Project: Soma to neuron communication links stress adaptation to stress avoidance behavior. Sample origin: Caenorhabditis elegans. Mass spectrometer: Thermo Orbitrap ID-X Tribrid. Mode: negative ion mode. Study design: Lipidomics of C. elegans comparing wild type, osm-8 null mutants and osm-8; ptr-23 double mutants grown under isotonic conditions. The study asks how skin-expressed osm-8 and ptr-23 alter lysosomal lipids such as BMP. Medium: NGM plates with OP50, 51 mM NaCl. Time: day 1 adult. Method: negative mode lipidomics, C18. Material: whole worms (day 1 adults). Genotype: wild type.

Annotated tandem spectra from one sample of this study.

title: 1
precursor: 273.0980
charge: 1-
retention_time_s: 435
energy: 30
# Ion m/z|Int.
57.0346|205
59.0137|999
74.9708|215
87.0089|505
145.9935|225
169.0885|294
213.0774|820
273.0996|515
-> The ion is C12H17O7-.
Peaks:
  273.0996: precursor
  213.0774: C10H13O5-
  87.0089: C3H3O3-
  59.0137: C2H3O2-
  57.0346: C3H5O-

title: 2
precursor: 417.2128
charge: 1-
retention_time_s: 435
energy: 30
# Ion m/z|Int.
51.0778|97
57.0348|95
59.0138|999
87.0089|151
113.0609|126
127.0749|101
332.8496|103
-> The ion is C20H33O9-.
Peaks:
  113.0609: C6H9O2-
  87.0089: C3H3O3-
  59.0138: C2H3O2-
  57.0348: C3H5O-

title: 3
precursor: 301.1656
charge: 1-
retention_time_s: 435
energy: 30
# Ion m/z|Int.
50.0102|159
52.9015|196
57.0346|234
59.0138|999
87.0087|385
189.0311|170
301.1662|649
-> The ion is C15H25O6-.
Peaks:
  301.1662: precursor
  87.0087: C3H3O3-
  59.0138: C2H3O2-
  57.0346: C3H5O-

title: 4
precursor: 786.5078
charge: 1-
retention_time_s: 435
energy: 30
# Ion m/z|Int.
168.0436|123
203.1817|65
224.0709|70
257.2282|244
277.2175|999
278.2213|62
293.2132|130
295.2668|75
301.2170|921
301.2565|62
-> Ion C45H73NO8P-, likely [M-H]- of C45H74NO8P; structure open. Likely class: Glycerophospholipids.
Chance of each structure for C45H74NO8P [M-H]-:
  CCC=CCC=CCC=CCC=CCC=CCCCC(=O)OC(COC(=O)CCCCC=CCC=CCC=CCCCCC)COP(=O)(O)OCCN(C)C, p=18%
  CCC=CCC=CCC=CCC=CCC=CCCCC(=O)OCC(COP(=O)(O)OCCN(C)C)OC(=O)CCCCCCCC=CCC=CCC=CCC, p=17%
  not listed, p=65%
Peaks:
  301.2170: C20H29O2-
  293.2132: C18H29O3-
  277.2175: C18H29O2-
  257.2282: C19H29-
  224.0709: C14H10NO2-
  168.0436: C4H11NO4P-

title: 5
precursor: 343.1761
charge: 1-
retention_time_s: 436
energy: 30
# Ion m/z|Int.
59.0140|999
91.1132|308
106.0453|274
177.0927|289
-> The ion is C17H27O7-.
Peaks:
  177.0927: C11H13O2-
  59.0140: C2H3O2-

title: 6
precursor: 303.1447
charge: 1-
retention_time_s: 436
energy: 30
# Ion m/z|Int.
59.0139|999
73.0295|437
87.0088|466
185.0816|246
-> The ion is C14H23O7-.
Peaks:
  185.0816: C9H13O4-
  87.0088: C3H3O3-
  73.0295: C3H5O2-
  59.0139: C2H3O2-

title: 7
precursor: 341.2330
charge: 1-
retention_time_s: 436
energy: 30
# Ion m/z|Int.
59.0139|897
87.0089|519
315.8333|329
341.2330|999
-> The ion is C19H33O5-.
Peaks:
  341.2330: precursor
  87.0089: C3H3O3-
  59.0139: C2H3O2-

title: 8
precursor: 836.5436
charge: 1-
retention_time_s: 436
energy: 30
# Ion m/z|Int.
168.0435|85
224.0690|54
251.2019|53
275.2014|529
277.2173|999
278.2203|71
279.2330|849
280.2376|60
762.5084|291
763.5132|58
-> PC 36:6, C44H76NO8P, [M+CH3COO]-; phosphatidylcholine by its class-specific fragments. Sum composition; the individual chains are not resolved.
Peaks:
  762.5084: C43H73NO8P-
  279.2330: C18H31O2-
  277.2173: C18H29O2-
  275.2014: C18H27O2-
  251.2019: C16H27O2-
  224.0690: C7H15NO5P-
  168.0435: C4H11NO4P-

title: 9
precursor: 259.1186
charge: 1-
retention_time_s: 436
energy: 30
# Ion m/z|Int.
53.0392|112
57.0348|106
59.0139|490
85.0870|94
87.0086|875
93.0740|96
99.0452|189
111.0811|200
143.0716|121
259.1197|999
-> The ion is C12H19O6-.
Peaks:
  259.1197: precursor
  143.0716: C7H11O3-
  111.0811: C7H11O-
  99.0452: C5H7O2-
  87.0086: C3H3O3-
  59.0139: C2H3O2-
  57.0348: C3H5O-
  53.0392: C4H5-

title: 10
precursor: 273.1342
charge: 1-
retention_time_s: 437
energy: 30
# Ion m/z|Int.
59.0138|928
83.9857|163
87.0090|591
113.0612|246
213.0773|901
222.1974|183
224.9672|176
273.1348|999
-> The ion is C13H21O6-.
Peaks:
  273.1348: precursor
  213.0773: C10H13O5-
  113.0612: C6H9O2-
  87.0090: C3H3O3-
  83.9857: C3O3-•
  59.0138: C2H3O2-

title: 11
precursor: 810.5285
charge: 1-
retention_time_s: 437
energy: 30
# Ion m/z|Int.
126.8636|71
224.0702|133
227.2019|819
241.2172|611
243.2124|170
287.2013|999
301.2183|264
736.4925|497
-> PC 34:5, C42H74NO8P, [M+CH3COO]-; phosphatidylcholine by its class-specific fragments. Sum composition; the individual chains are not resolved.
Peaks:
  736.4925: C41H71NO8P-
  301.2183: C20H29O2-
  287.2013: C19H27O2-
  243.2124: C18H27-
  241.2172: C15H29O2-
  227.2019: C14H27O2-
  224.0702: C7H15NO5P-

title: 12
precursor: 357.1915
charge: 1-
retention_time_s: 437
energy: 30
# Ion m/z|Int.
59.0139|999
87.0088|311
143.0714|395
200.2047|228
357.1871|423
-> The ion is C18H29O7-.
Peaks:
  143.0714: C7H11O3-
  87.0088: C3H3O3-
  59.0139: C2H3O2-

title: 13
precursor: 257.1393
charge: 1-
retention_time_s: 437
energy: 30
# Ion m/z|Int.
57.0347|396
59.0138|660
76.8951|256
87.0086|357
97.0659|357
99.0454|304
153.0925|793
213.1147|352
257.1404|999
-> The ion is C13H21O5-.
Peaks:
  257.1404: precursor
  153.0925: C9H13O2-
  99.0454: C5H7O2-
  97.0659: C6H9O-
  87.0086: C3H3O3-
  59.0138: C2H3O2-
  57.0347: C3H5O-

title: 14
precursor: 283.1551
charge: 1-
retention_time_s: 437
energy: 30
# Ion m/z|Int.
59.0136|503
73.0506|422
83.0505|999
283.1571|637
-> The ion is C15H23O5-.
Peaks:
  283.1571: precursor
  83.0505: C5H7O-
  59.0136: C2H3O2-

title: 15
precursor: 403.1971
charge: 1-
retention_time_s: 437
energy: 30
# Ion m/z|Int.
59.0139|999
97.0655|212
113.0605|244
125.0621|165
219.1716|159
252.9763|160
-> The ion is C19H31O9-.
Peaks:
  113.0605: C6H9O2-
  97.0655: C6H9O-
  59.0139: C2H3O2-

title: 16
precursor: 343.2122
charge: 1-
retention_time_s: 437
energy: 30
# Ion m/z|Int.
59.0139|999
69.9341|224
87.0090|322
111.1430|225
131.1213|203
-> The ion is C18H31O6-.
Peaks:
  87.0090: C3H3O3-
  59.0139: C2H3O2-

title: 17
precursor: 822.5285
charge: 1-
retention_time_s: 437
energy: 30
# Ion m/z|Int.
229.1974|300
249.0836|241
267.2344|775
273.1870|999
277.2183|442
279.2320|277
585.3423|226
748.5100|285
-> The ion is C45H77NO10P-. Likely class: Glycerophospholipids.
Peaks:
  277.2183: C18H29O2-
  273.1870: C18H25O2-

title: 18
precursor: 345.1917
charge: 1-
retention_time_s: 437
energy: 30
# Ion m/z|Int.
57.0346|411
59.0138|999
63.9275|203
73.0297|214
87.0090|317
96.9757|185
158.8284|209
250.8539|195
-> The ion is C17H29O7-.
Peaks:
  87.0090: C3H3O3-
  73.0297: C3H5O2-
  59.0138: C2H3O2-
  57.0346: C3H5O-

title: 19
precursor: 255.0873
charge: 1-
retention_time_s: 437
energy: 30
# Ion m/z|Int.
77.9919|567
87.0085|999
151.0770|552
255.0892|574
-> The ion is C12H15O6-.
Chance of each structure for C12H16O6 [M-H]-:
  O=C1C(O)C(O)C(O)C(=O)C1C1CCC2OC2C1, p=18%
  not listed, p=82%
Peaks:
  255.0892: precursor
  151.0770: C9H11O2-
  87.0085: C3H3O3-

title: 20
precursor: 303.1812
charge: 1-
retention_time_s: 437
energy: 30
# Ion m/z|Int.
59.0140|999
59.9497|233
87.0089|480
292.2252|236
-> The ion is C15H27O6-.
Peaks:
  87.0089: C3H3O3-
  59.0140: C2H3O2-

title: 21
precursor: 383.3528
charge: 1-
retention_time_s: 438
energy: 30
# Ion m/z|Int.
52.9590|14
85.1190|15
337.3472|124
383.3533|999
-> The ion is C24H47O3-. Likely class: Fatty Acyls.
Peaks:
  383.3533: precursor
  337.3472: C23H45O-

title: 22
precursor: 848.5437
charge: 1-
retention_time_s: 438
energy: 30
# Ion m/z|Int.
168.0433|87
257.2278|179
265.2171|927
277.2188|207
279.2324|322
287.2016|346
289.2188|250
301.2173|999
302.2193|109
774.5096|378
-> [M+CH3COO]- of PC 37:7, C45H76NO8P (rule-based lipid annotation). Sum composition; the individual chains are not resolved.
Peaks:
  774.5096: C44H73NO8P-
  301.2173: C20H29O2-
  287.2016: C19H27O2-
  279.2324: C18H31O2-
  265.2171: C17H29O2-
  257.2278: C19H29-
  168.0433: C4H11NO4P-

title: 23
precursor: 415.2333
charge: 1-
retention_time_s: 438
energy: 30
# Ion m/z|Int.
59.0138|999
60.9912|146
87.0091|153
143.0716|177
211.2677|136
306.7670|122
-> The ion is C21H35O8-.
Peaks:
  143.0716: C7H11O3-
  87.0091: C3H3O3-
  59.0138: C2H3O2-

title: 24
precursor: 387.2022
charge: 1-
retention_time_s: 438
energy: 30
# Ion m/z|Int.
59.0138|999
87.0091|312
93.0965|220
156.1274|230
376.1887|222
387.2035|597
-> The ion is C19H31O8-.
Peaks:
  387.2035: precursor
  87.0091: C3H3O3-
  59.0138: C2H3O2-

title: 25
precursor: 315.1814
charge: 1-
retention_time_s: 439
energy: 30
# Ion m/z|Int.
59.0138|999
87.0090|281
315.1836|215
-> The ion is C16H27O6-.
Peaks:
  315.1836: precursor
  87.0090: C3H3O3-
  59.0138: C2H3O2-

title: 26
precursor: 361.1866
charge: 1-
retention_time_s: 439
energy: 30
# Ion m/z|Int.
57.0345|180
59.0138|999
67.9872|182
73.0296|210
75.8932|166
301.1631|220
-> The ion is C17H29O8-.
Peaks:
  73.0296: C3H5O2-
  59.0138: C2H3O2-
  57.0345: C3H5O-

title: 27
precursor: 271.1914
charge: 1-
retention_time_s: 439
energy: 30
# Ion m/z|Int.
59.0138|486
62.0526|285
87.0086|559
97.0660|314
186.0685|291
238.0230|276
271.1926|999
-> The ion is C15H27O4-.
Peaks:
  271.1926: precursor
  97.0660: C6H9O-
  87.0086: C3H3O3-
  59.0138: C2H3O2-

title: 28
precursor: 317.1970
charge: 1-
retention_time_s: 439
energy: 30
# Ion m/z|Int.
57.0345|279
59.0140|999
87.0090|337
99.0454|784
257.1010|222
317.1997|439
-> The ion is C16H29O6-.
Peaks:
  317.1997: precursor
  99.0454: C5H7O2-
  87.0090: C3H3O3-
  59.0140: C2H3O2-
  57.0345: C3H5O-

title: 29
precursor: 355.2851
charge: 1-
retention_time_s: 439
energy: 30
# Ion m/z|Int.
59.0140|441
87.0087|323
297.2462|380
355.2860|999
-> The ion is C21H39O4-.
Peaks:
  355.2860: precursor
  87.0087: C3H3O3-
  59.0140: C2H3O2-

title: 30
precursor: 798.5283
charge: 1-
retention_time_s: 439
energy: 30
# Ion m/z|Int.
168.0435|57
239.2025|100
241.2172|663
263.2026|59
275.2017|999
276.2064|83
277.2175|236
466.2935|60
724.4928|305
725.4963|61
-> PC 15:0_18:4, C41H74NO8P, [M+CH3COO]-; phosphatidylcholine by its class-specific fragments. Double-bond positions are not determined.
Peaks:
  724.4928: C40H71NO8P-
  466.2935: C22H45NO7P-
  277.2175: C18H29O2-
  275.2017: C18H27O2-
  263.2026: C17H27O2-
  241.2172: C15H29O2-
  239.2025: C15H27O2-
  168.0435: C4H11NO4P-
